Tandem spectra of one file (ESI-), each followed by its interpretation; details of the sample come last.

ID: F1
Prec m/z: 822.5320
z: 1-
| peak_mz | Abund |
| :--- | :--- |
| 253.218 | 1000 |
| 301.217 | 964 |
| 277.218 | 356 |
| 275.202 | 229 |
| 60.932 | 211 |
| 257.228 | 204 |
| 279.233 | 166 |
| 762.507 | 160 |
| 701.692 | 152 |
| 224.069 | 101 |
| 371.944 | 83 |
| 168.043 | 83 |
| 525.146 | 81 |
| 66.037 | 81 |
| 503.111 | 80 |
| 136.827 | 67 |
PC 36:6, C44H76NO8P, [M+HCOO]-; phosphatidylcholine by its class-specific fragments. Observed at 501 s.
Fragment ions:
- m/z 168.043 C4H11NO4P-
- m/z 224.069 C11H12O5-•
- m/z 253.218 C16H29O2-
- m/z 257.228 C19H29-
- m/z 275.202 C18H27O2-
- m/z 277.218 C18H29O2-
- m/z 279.233 C18H31O2-

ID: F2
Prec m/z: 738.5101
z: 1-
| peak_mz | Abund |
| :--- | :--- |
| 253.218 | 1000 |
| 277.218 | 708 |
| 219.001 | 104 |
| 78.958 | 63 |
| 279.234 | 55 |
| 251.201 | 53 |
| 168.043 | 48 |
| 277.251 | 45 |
Ion C41H73NO8P-, likely [M-H]- of C41H74NO8P; structure open. Class: Glycerophospholipids. Confidence 0.98. Observed at 504 s.
Candidates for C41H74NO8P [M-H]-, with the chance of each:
- CCC=CCC=CCC=CCCCCCCCC(=O)OC(COC(=O)CCCCCCCC=CCCCCCC)COP(=O)(O)OCCN(C)C (23%)
- CCC=CCC=CCC=CCCCCCCCC(=O)OCC(COP(=O)(O)OCCN(C)C)OC(=O)CCCCCCCC=CCCCCCC (16%)
- something else (61%)
Fragment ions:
- m/z 253.218 C16H29O2-
- m/z 277.218 C18H29O2-
- m/z 279.234 C18H31O2-

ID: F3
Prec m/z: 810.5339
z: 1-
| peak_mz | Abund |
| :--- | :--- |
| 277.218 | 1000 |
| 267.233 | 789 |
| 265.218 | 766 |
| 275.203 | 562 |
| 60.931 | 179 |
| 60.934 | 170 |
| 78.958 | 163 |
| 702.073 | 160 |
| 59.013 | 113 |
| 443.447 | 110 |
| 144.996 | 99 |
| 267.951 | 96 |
Not annotated. Observed at 504 s.

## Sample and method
Organism: Danio rerio
Mass spectrometer: Thermo Q Exactive HF-X Orbitrap
Study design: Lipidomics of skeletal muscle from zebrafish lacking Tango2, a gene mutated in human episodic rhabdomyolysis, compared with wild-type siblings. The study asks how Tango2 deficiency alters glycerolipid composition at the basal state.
Time: 4 weeks
Material: muscle
Method: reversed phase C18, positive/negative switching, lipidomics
Genotype: wild type
Sample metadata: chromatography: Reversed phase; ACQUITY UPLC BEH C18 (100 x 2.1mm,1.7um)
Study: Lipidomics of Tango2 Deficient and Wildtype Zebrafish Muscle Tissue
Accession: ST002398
